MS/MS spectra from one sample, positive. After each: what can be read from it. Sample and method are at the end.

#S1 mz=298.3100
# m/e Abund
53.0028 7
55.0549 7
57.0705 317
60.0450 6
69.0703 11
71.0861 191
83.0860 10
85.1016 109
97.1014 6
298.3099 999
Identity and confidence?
The ion is C19H40NO+. Confidence 1.00. Elutes at 6.3 min.
Annotated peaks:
57.0705: C4H9+
71.0861: C5H11+
85.1016: C6H13+
298.3099: C19H40NO+ precursor

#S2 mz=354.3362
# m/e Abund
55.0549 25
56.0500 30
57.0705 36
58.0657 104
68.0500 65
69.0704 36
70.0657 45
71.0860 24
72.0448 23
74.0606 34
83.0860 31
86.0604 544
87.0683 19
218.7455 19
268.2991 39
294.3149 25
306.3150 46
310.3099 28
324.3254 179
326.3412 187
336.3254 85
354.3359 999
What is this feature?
C22H44NO2+; most likely C22H43NO2 as [M+H]+. No structure assigned. Confidence 0.80. Elutes at 6.3 min.
Annotated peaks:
55.0549: C4H7+
56.0500: C3H6N+
57.0705: C4H9+
58.0657: C3H8N+
68.0500: C4H6N+
69.0704: C5H9+
70.0657: C4H8N+
71.0860: C5H11+
72.0448: C3H6NO+
74.0606: C3H8NO+
83.0860: C6H11+
86.0604: C4H8NO+
268.2991: C18H38N+ (C4H6O2 lost)
294.3149: C20H40N+ (C2H4O2 lost)
306.3150: C21H40N+ (CH4O2 lost)
310.3099: C20H40NO+ (C2H4O lost)
324.3254: C21H42NO+ (CH2O lost)
326.3412: C21H44NO+ (CO lost)
336.3254: C22H42NO+ (H2O lost)
354.3359: C22H44NO2+ precursor

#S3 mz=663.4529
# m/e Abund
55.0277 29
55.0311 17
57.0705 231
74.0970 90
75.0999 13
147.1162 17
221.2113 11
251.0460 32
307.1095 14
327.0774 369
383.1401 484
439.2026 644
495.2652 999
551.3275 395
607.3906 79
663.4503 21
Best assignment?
Unassigned. Elutes at 6.3 min.

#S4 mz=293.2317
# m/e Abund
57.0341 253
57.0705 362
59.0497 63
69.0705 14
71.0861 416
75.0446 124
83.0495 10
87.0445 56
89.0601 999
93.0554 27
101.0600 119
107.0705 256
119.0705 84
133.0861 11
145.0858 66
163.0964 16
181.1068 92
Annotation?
C15H33O5+; most likely C15H32O5 as [M+H]+. No structure assigned. Class: Glycerolipids. Confidence 0.99. Elutes at 6.1 min.
Annotated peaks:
57.0341: C3H5O+
57.0705: C4H9+
59.0497: C3H7O+
71.0861: C5H11+
75.0446: C3H7O2+
87.0445: C4H7O2+
89.0601: C4H9O2+
101.0600: C5H9O2+
107.0705: C4H11O3+
119.0705: C5H11O3+
145.0858: C7H13O3+
181.1068: C7H17O5+

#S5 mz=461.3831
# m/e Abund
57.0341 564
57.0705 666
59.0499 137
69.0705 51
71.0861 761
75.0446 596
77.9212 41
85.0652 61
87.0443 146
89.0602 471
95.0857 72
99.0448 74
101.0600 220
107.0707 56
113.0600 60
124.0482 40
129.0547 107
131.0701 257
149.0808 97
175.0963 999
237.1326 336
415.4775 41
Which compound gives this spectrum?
The ion is C26H53O6+. Confidence 0.98. Elutes at 6.2 min.
Annotated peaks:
57.0341: C3H5O+
57.0705: C4H9+
59.0499: C3H7O+
69.0705: C5H9+
71.0861: C5H11+
75.0446: C3H7O2+
85.0652: C5H9O+
87.0443: C4H7O2+
95.0857: C7H11+
99.0448: C5H7O2+
101.0600: C5H9O2+
107.0707: C4H11O3+
113.0600: C6H9O2+
129.0547: C6H9O3+
131.0701: C6H11O3+
149.0808: C6H13O4+
175.0963: C8H15O4+
237.1326: C10H21O6+

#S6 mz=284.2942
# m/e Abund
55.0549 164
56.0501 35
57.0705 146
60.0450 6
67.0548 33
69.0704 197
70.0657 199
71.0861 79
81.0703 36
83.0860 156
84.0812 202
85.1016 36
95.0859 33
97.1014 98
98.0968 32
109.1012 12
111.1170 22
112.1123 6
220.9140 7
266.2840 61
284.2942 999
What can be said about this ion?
C18H38NO+; most likely C18H37NO as [M+H]+. No structure assigned. Confidence 0.90. Elutes at 6.4 min.
Annotated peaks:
55.0549: C4H7+
56.0501: C3H6N+
57.0705: C4H9+
67.0548: C5H7+
69.0704: C5H9+
70.0657: C4H8N+
71.0861: C5H11+
81.0703: C6H9+
83.0860: C6H11+
84.0812: C5H10N+
85.1016: C6H13+
95.0859: C7H11+
97.1014: C7H13+
98.0968: C6H12N+
109.1012: C8H13+
111.1170: C8H15+
266.2840: C18H36N+ (H2O lost)
284.2942: C18H38NO+ precursor
Possible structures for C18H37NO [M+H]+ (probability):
N-octadecylidenehydroxylamine, CCCCCCCCCCCCCCCCCC=NO, p=18%
something else, p=82%

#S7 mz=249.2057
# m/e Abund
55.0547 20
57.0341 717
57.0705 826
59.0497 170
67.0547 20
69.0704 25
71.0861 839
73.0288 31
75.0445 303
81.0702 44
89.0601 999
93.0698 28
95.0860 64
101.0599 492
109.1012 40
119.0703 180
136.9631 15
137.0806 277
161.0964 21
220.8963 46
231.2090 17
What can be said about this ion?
C13H29O4+; most likely C13H28O4 as [M+H]+. No structure assigned. Confidence 0.99. Elutes at 6.1 min.
Annotated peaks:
57.0341: C3H5O+
57.0705: C4H9+
59.0497: C3H7O+
71.0861: C5H11+
75.0445: C3H7O2+
81.0702: C6H9+
89.0601: C4H9O2+
95.0860: C7H11+
101.0599: C5H9O2+
119.0703: C5H11O3+
137.0806: C5H13O4+
Possible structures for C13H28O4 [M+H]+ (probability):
3-(2-octoxyethoxy)propane-1,2-diol, CCCCCCCCOCCOCC(O)CO, p=18%
CCCCCCCCOCC(O)COCCO (in silico), p=9%
something else, p=73%

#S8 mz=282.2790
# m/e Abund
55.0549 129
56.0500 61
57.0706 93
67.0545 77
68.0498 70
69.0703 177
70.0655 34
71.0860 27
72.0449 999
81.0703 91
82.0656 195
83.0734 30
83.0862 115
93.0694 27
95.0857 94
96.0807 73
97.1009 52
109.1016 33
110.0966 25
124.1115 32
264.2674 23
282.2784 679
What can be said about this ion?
C18H36NO+; most likely C18H35NO as [M+H]+. No structure assigned. Confidence 0.91. Elutes at 6.3 min.
Annotated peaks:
55.0549: C4H7+
56.0500: C3H6N+
57.0706: C4H9+
67.0545: C5H7+
68.0498: C4H6N+
69.0703: C5H9+
72.0449: C3H6NO+
81.0703: C6H9+
82.0656: C5H8N+
83.0862: C6H11+
95.0857: C7H11+
96.0807: C6H10N+
97.1009: C7H13+
282.2784: C18H36NO+ precursor
Possible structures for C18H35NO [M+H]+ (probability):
CCCCCCCCCCCCCCCC=CC=NO (in silico), p=16%
something else, p=84%

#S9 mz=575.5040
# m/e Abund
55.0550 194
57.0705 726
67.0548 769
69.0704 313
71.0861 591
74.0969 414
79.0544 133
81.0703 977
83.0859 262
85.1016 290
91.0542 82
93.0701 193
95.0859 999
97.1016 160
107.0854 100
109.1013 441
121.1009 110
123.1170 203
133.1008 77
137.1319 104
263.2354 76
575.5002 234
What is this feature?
C37H67O4+; most likely C37H68O5 as [M+H-H2O]+. No structure assigned. Class: Glycerolipids. Confidence 0.94. Elutes at 6.4 min.
Annotated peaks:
55.0550: C4H7+
57.0705: C4H9+
67.0548: C5H7+
69.0704: C5H9+
71.0861: C5H11+
79.0544: C6H7+
81.0703: C6H9+
83.0859: C6H11+
85.1016: C6H13+
91.0542: C7H7+
93.0701: C7H9+
95.0859: C7H11+
97.1016: C7H13+
107.0854: C8H11+
109.1013: C8H13+
121.1009: C9H13+
123.1170: C9H15+
133.1008: C10H13+
137.1319: C10H17+
575.5002: C37H67O4+ precursor

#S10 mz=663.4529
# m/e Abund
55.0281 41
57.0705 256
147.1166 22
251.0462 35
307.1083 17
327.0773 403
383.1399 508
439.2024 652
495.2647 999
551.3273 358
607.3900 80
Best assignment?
Unknown. Elutes at 6.1 min.

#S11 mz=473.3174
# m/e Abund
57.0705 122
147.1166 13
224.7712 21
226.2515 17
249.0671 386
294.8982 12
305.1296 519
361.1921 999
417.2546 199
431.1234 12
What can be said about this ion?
C29H46O3P+; most likely C29H45O3P as [M+H]+. No structure assigned. Confidence 0.91. Elutes at 6.3 min.
Annotated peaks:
57.0705: C4H9+
249.0671: C13H14O3P+
305.1296: C17H22O3P+
361.1921: C21H30O3P+
417.2546: C25H38O3P+ (C4H8 lost)
Possible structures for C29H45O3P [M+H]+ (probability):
CC(C)(C)c1ccc(OP(C)(=O)Oc2ccc(C(C)(C)C)cc2C(C)(C)C)c(C(C)(C)C)c1, p=25%
bis(2,4-ditert-butylphenyl) methyl phosphite, COP(Oc1ccc(C(C)(C)C)cc1C(C)(C)C)Oc1ccc(C(C)(C)C)cc1C(C)(C)C, p=14%
Cc1cc(C(C)(C)C)c(OP(O)Oc2ccc(C(C)(C)C)cc2C(C)(C)C)c(C(C)(C)C)c1, p=11%
something else, p=50%

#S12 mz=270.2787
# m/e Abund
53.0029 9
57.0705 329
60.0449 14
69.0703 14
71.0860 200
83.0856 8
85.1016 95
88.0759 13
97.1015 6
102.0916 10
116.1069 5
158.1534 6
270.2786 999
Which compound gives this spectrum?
The ion is C17H36NO+. Confidence 1.00. Elutes at 6.1 min.
Annotated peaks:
57.0705: C4H9+
60.0449: C2H6NO+
69.0703: C5H9+
71.0860: C5H11+
85.1016: C6H13+
270.2786: C17H36NO+ precursor

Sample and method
Sample origin: Streptomyces sp.
MS platform: Q Exactive HF
Dataset: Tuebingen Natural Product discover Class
